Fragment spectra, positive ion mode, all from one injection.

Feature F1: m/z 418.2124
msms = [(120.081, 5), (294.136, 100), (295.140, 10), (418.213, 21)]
Not annotated. RT = 3.1 min

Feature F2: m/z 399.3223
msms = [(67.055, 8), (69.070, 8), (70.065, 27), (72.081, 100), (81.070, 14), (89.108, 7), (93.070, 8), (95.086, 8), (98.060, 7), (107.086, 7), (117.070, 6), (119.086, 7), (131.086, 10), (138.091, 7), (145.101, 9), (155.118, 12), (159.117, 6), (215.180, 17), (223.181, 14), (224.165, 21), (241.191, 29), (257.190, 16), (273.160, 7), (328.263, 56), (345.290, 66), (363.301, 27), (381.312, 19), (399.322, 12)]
C22H43N2O4+; most likely C22H42N2O4 as [M+H]+. No structure assigned. RT = 3.2 min.
Peak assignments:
  67.055 C5H7+
  69.070 C5H9+
  70.065 C4H8N+
  72.081 C4H10N+
  81.070 C6H9+
  89.108 C4H13N2+
  93.070 C7H9+
  95.086 C7H11+
  98.060 C5H8NO+
  107.086 C8H11+
  117.070 C9H9+
  119.086 C9H11+
  131.086 C10H11+
  138.091 C8H12NO+
  145.101 C11H13+
  155.118 C8H15N2O+
  159.117 C12H15+
  215.180 C16H23+
  223.181 C13H23N2O+
  224.165 C13H22NO2+
  241.191 C13H25N2O2+
  328.263 C22H34NO+ (H9NO3 lost)
  345.290 C22H37N2O+ (3 H2O lost)
  363.301 C22H39N2O2+ (2 H2O lost)
  381.312 C22H41N2O3+ (H2O lost)
  399.322 C22H43N2O4+ precursor

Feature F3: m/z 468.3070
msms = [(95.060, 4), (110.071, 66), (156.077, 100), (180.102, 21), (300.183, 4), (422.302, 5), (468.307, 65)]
C24H42N3O6+; most likely C24H41N3O6 as [M+H]+. No structure assigned. RT = 3.2 min.
Peak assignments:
  95.060 C5H7N2+
  110.071 C5H8N3+
  156.077 C6H10N3O2+
  180.102 C10H14NO2+
  300.183 C15H26NO5+
  422.302 C23H40N3O4+ (CH2O2 lost)
  468.307 C24H42N3O6+ precursor

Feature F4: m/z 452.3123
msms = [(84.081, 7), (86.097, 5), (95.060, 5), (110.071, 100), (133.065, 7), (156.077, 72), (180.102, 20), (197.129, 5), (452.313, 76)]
Level 3: related to the [M+H-H2O]+ ion of His-CA, CC(CCC(=O)NC(Cc1c[nH]cn1)C(=O)O)C1CCC2C3C(O)CC4CC(O)CCC4(C)C3CC(O)C12C, with -C6H4 (-76.0313 Da). 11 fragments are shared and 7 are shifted. Ion formula C24H42N3O5+. Treat the relationship as a lead only. RT = 3.2 min.
Peak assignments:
  95.060 C5H7N2+
  110.071 C5H8N3+
  156.077 C6H10N3O2+
  197.129 C10H17N2O2+
  452.313 C24H42N3O5+ precursor

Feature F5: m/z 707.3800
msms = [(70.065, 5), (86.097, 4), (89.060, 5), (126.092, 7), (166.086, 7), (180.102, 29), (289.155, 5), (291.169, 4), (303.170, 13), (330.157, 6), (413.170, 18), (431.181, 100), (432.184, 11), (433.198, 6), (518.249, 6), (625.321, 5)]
Unknown. RT = 3.4 min

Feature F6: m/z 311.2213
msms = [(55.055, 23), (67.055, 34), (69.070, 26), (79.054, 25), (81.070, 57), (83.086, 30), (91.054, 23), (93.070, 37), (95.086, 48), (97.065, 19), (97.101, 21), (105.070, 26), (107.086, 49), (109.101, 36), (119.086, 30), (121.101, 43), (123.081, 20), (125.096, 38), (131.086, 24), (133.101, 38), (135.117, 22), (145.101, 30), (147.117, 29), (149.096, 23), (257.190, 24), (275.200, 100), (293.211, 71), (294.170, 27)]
The ion is C18H31O4+. Class: Fatty Acyls. RT = 3.6 min.
Peak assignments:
  55.055 C4H7+
  67.055 C5H7+
  69.070 C5H9+
  79.054 C6H7+
  81.070 C6H9+
  83.086 C6H11+
  91.054 C7H7+
  93.070 C7H9+
  95.086 C7H11+
  97.065 C6H9O+
  97.101 C7H13+
  105.070 C8H9+
  107.086 C8H11+
  109.101 C8H13+
  119.086 C9H11+
  123.081 C8H11O+
  125.096 C8H13O+
  131.086 C10H11+
  133.101 C10H13+
  135.117 C10H15+
  145.101 C11H13+
  147.117 C11H15+
  149.096 C10H13O+
  257.190 C18H25O+ (3 H2O lost)
  275.200 C18H27O2+ (2 H2O lost)
  293.211 C18H29O3+ (H2O lost)

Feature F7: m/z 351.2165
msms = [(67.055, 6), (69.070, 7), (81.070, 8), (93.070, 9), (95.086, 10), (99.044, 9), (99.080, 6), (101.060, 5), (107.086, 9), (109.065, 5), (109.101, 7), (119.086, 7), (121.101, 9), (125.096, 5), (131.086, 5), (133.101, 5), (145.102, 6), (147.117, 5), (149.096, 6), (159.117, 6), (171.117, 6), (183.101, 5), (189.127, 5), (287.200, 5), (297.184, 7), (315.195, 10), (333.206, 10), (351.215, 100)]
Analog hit: FA 18:2;O3 | [M+H-2H2O]+ | delta +58.0055 | +C2H2O2. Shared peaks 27, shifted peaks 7. That gives C20H31O5+. Treat the relationship as a lead only. RT = 3.6 min.
Peak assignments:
  67.055 C5H7+
  69.070 C5H9+
  81.070 C6H9+
  93.070 C7H9+
  95.086 C7H11+
  107.086 C8H11+
  109.065 C7H9O+
  109.101 C8H13+
  119.086 C9H11+
  125.096 C8H13O+
  131.086 C10H11+
  133.101 C10H13+
  145.102 C11H13+
  147.117 C11H15+
  149.096 C10H13O+
  159.117 C12H15+
  171.117 C13H15+
  183.101 C10H15O3+
  287.200 C19H27O2+ (CH2O2 + H2O lost)
  297.184 C20H25O2+ (3 H2O lost)
  315.195 C20H27O3+ (2 H2O lost)
  333.206 C20H29O4+ (H2O lost)
  351.215 C20H31O5+ precursor

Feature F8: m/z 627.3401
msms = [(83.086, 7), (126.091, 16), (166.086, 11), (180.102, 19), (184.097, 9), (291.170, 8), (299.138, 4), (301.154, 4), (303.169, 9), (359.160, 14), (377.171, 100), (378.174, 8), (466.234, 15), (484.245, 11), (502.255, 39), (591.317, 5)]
C33H47N4O8+; most likely C33H46N4O8 as [M+H]+. No structure assigned. Class: Tetrapyrroles and derivatives. RT = 3.6 min.
Peak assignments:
  83.086 C6H11+
  126.091 C7H12NO+
  166.086 C9H12NO2+
  180.102 C10H14NO2+
  184.097 C9H14NO3+
  291.170 C16H23N2O3+
  299.138 C17H19N2O3+
  301.154 C17H21N2O3+
  303.169 C17H23N2O3+
  359.160 C19H23N2O5+
  377.171 C19H25N2O6+
  466.234 C26H32N3O5+
  484.245 C26H34N3O6+
  502.255 C26H36N3O7+
  591.317 C33H43N4O6+ (2 H2O lost)

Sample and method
Organism: Homo sapiens
Acquired on: Q Exactive
Clinical group: healthy
Method: C18 positive ESI, Q Exactive
Extract: ethanol-water (9:1)
Material: feces
Project: Amerindians UrbanizationGradient
Tags: feces, urine, skin, urban
MassIVE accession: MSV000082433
